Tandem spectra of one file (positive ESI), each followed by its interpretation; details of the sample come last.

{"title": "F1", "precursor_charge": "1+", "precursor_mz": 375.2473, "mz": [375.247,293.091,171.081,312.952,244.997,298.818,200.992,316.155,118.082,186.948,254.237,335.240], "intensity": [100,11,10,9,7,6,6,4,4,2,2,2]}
Unknown. Retention time: 734 s. Energy setting: 20.

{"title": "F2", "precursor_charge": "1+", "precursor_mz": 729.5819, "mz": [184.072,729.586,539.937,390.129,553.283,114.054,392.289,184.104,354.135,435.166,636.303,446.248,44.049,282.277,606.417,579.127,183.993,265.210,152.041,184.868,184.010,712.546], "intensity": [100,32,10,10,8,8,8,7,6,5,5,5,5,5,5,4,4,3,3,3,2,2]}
sphingomyelin; SM 36:2;O2; C41H81N2O6P; [M+H]+. Sum composition; the individual chains are not resolved. Retention time: 741 s. Energy setting: 20.
Peaks:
m/z 44.049 C2H6N+
m/z 114.054 C5H8NO2+
m/z 184.072 C5H15NO4P+
m/z 282.277 C18H36NO+
m/z 392.289 C20H43NO4P+
m/z 729.586 precursor

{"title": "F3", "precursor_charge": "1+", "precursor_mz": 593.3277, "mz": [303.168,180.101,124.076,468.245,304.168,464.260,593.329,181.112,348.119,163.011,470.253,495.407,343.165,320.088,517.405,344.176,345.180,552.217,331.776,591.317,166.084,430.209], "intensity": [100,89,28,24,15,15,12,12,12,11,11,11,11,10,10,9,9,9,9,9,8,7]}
C33H45N4O6+; most likely C33H44N4O6 as [M+H]+. No structure assigned. Estimated probability 0.93. Retention time: 743 s. Energy setting: 20.
Peaks:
m/z 180.101 C10H14NO2+
m/z 303.168 C17H23N2O3+
m/z 320.088 C19H14NO4+
m/z 343.165 C22H21N3O+•
m/z 348.119 C19H16N4O3+•
m/z 430.209 C26H28N3O3+
m/z 464.260 C23H36N4O6+•
m/z 468.245 C26H34N3O5+
m/z 470.253 C30H34N2O3+•
m/z 593.329 precursor
Structure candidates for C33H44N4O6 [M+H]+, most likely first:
47% Urobilinogen, CCC1=C(C)C(Cc2[nH]c(Cc3[nH]c(CC4NC(=O)C(C)=C4CC)c(C)c3CCC(=O)O)c(CCC(=O)O)c2C)NC1=O
14% CCC1=C(C)C(Cc2[nH]c(Cc3[nH]c(CC4NC(=O)C(CC)=C4C)c(C)c3CCC(=O)O)c(CCC(=O)O)c2C)NC1=O
39% something else

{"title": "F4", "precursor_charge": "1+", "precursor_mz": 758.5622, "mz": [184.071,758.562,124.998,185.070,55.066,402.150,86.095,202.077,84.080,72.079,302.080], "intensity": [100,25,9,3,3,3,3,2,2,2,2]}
Lipid: PC 34:2 (C42H80NO8P, [M+H]+). Retention time: 729 s. Energy setting: 20.
Peaks:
m/z 124.998 C2H6O4P+
m/z 184.071 C5H15NO4P+
m/z 758.562 precursor

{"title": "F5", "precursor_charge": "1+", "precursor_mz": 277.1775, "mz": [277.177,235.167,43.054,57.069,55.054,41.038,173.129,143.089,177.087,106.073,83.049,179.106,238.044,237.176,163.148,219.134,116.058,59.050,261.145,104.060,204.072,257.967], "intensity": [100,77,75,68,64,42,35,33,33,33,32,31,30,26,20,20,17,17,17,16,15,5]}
Composition C17H25O3+; not identified further. Possibly formed in the source. Estimated probability 0.95. Retention time: 742 s. Energy setting: 20.
Peaks:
m/z 41.038 C3H5+
m/z 43.054 C3H7+
m/z 55.054 C4H7+
m/z 57.069 C4H9+
m/z 59.050 C3H7O+
m/z 83.049 C5H7O+
m/z 104.060 C8H8+•
m/z 163.148 C12H19+
m/z 179.106 C11H15O2+ (loss of C6H10O)
m/z 235.167 C15H23O2+ (loss of C2H2O)
m/z 277.177 precursor

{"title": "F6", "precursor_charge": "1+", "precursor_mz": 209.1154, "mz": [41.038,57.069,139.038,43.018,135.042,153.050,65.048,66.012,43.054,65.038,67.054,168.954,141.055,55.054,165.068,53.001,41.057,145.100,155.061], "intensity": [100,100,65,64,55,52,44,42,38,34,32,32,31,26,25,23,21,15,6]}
Composition C12H17O3+; not identified further. Estimated probability 0.94. Retention time: 745 s. Energy setting: 20.
Peaks:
m/z 41.038 C3H5+
m/z 43.018 C2H3O+
m/z 43.054 C3H7+
m/z 53.001 C3HO+
m/z 55.054 C4H7+
m/z 57.069 C4H9+
m/z 65.038 C5H5+
m/z 67.054 C5H7+
m/z 135.042 C8H7O2+ (loss of C4H10O)
m/z 139.038 C7H7O3+ (loss of C5H10)
m/z 145.100 C11H13+ (loss of CH2O2 + H2O)

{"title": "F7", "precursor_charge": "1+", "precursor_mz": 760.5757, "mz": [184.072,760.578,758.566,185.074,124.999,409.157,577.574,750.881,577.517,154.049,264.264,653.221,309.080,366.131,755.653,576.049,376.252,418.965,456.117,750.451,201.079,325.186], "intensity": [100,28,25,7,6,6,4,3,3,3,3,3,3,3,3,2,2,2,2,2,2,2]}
Fragments are those of a phosphatidylcholine. Mass fits PC 34:1, C42H82NO8P, as [M+H]+. Sum composition; the individual chains are not resolved. Retention time: 732 s. Energy setting: 20.
Peaks:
m/z 124.999 C2H6O4P+
m/z 184.072 C5H15NO4P+
m/z 760.578 precursor

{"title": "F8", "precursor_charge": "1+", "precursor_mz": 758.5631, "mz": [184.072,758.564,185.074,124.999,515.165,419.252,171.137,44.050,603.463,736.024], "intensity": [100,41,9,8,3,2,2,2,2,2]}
PC 34:2, C42H80NO8P, [M+H]+; phosphatidylcholine by its class-specific fragments. Only the total of carbons and double bonds is known. Retention time: 741 s. Energy setting: 20.
Peaks:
m/z 124.999 C2H6O4P+
m/z 184.072 C5H15NO4P+
m/z 758.564 precursor

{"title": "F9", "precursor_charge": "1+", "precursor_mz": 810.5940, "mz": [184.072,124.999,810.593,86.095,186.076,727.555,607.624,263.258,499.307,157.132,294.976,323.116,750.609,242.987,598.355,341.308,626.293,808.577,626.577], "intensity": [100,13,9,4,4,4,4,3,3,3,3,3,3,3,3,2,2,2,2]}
phosphatidylcholine; PC 38:4; C46H84NO8P; [M+H]+. Retention time: 745 s. Energy setting: 20.
Peaks:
m/z 124.999 C2H6O4P+
m/z 184.072 C5H15NO4P+
m/z 810.593 precursor

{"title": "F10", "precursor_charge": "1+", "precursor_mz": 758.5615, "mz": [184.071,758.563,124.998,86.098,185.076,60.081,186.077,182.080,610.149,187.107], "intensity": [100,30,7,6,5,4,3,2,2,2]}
Lipid: PC 34:2 (C42H80NO8P, [M+H]+). Only the total of carbons and double bonds is known. Retention time: 743 s. Energy setting: 20.
Peaks:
m/z 124.998 C2H6O4P+
m/z 184.071 C5H15NO4P+
m/z 758.563 precursor

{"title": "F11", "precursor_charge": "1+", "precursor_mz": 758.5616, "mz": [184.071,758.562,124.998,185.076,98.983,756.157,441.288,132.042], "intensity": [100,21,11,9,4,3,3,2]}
PC 34:2, C42H80NO8P, [M+H]+; phosphatidylcholine by its class-specific fragments. Retention time: 728 s. Energy setting: 20.
Peaks:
m/z 98.983 H4O4P+
m/z 124.998 C2H6O4P+
m/z 184.071 C5H15NO4P+
m/z 758.562 precursor

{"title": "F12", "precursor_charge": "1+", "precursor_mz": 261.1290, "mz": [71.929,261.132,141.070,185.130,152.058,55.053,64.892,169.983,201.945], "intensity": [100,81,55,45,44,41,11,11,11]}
No annotation. Retention time: 745 s. Energy setting: 20.

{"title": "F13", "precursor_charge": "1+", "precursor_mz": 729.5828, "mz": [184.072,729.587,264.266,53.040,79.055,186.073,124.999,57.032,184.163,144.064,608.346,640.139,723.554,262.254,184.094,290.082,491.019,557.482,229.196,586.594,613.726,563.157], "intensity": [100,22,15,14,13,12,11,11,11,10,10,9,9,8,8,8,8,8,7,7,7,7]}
[M+H]+ of SM 36:2;O2, C41H81N2O6P (rule-based lipid annotation). Retention time: 744 s. Energy setting: 20.
Peaks:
m/z 124.999 C2H6O4P+
m/z 144.064 C6H10NO3+
m/z 184.072 C5H15NO4P+
m/z 729.587 precursor

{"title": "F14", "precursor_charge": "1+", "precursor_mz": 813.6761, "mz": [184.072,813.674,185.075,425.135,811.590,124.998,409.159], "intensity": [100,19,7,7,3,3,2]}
Lipid: SM 42:2;O2 (C47H93N2O6P, [M+H]+). Retention time: 739 s. Energy setting: 20.
Peaks:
m/z 184.072 C5H15NO4P+
m/z 813.674 precursor

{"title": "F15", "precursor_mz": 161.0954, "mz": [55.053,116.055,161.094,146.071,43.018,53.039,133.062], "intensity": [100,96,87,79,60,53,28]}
Not annotated. Retention time: 743 s. Energy setting: 20.

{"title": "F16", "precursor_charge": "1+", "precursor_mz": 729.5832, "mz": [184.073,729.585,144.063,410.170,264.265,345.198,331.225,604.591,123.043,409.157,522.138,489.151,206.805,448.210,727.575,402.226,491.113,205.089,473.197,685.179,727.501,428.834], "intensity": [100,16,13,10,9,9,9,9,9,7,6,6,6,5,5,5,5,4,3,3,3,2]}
SM 36:2;O2, C41H81N2O6P, [M+H]+; sphingomyelin by its class-specific fragments. Retention time: 735 s. Energy setting: 20.
Peaks:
m/z 123.043 C7H7O2+
m/z 184.073 C5H15NO4P+
m/z 331.225 C21H31O3+
m/z 729.585 precursor

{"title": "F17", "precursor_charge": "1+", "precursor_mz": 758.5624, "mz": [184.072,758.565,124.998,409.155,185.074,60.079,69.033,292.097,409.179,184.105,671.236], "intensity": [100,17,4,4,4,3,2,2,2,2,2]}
Lipid: PC 34:2 (C42H80NO8P, [M+H]+). Retention time: 730 s. Energy setting: 20.
Peaks:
m/z 124.998 C2H6O4P+
m/z 184.072 C5H15NO4P+
m/z 758.565 precursor

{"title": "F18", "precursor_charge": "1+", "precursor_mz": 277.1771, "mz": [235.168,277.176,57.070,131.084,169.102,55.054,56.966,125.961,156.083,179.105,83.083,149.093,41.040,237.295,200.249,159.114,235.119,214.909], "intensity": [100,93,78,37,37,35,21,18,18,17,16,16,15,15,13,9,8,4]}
Composition C17H25O3+; not identified further. Estimated probability 0.93. Retention time: 743 s. Energy setting: 20.
Peaks:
m/z 55.054 C4H7+
m/z 57.070 C4H9+
m/z 131.084 C10H11+
m/z 179.105 C11H15O2+ (loss of C6H10O)
m/z 235.168 C15H23O2+ (loss of C2H2O)
m/z 277.176 precursor

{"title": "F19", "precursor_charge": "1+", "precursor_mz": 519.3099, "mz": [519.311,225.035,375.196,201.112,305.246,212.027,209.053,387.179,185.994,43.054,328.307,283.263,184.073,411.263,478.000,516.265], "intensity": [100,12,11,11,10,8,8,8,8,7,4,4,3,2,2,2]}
Unassigned. Retention time: 747 s. Energy setting: 20.

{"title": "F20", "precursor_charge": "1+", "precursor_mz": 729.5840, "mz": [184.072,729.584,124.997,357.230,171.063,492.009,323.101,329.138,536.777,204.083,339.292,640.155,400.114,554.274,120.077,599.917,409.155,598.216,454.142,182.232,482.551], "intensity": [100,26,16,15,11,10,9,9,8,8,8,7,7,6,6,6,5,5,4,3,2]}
sphingomyelin; SM 36:2;O2; C41H81N2O6P; [M+H]+. Retention time: 733 s. Energy setting: 20.
Peaks:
m/z 124.997 C4HN2O3+
m/z 184.072 C5H15NO4P+
m/z 729.584 precursor

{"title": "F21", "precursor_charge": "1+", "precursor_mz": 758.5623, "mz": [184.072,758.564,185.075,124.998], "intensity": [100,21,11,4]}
Level 3: PC 34:2 | C42H80NO8P | [M+H]+. Sum composition; the individual chains are not resolved. Retention time: 742 s. Energy setting: 20.
Peaks:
m/z 184.072 C5H15NO4P+
m/z 758.564 precursor

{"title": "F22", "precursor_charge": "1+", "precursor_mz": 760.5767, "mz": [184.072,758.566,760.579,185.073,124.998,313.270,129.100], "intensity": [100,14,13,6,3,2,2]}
PC 34:1, C42H82NO8P, [M+H]+; phosphatidylcholine by its class-specific fragments. Retention time: 733 s. Energy setting: 20.
Peaks:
m/z 184.072 C5H15NO4P+
m/z 760.579 precursor

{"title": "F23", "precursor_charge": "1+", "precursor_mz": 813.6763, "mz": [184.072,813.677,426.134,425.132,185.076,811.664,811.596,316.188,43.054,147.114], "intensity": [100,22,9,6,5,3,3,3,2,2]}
Level 3: SM 42:2;O2 | C47H93N2O6P | [M+H]+. Retention time: 737 s. Energy setting: 20.
Peaks:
m/z 184.072 C5H15NO4P+
m/z 813.677 precursor

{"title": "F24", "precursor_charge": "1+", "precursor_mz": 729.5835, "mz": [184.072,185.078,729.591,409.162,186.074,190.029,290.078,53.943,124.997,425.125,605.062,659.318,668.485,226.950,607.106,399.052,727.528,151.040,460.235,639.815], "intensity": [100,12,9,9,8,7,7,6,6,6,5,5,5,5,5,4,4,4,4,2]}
Level 3: SM 36:2;O2 | C41H81N2O6P | [M+H]+. Retention time: 731 s. Energy setting: 20.
Peaks:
m/z 124.997 C4HN2O3+
m/z 184.072 C5H15NO4P+
m/z 290.078 C11H17NO6P+
m/z 729.591 precursor

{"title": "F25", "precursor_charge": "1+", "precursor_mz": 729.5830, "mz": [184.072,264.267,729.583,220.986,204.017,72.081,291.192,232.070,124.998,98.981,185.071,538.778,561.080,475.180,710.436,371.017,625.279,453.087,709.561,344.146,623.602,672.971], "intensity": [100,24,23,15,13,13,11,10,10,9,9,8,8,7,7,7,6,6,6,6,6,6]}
[M+H]+ of SM 36:2;O2, C41H81N2O6P (rule-based lipid annotation). Retention time: 729 s. Energy setting: 20.
Peaks:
m/z 72.081 C4H10N+
m/z 124.998 C2H6O4P+
m/z 184.072 C5H15NO4P+
m/z 204.017 C7H9O5P+•
m/z 264.267 C18H34N+
m/z 623.602 C39H79N2O3+
m/z 729.583 precursor

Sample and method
Organism or sample type: Homo sapiens
Acquired on: Bruker TIMS tof MS
Study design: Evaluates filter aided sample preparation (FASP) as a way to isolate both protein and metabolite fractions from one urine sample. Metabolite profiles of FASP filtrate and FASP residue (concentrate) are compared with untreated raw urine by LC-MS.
This injection: extract: FASP residue (concentrate); material: urine; chromatography: Reversed phase; Bruker Intensity Solo 1.8 C18-2 (2.1 × 100 mm 1.8 μm 90 Å)
Study: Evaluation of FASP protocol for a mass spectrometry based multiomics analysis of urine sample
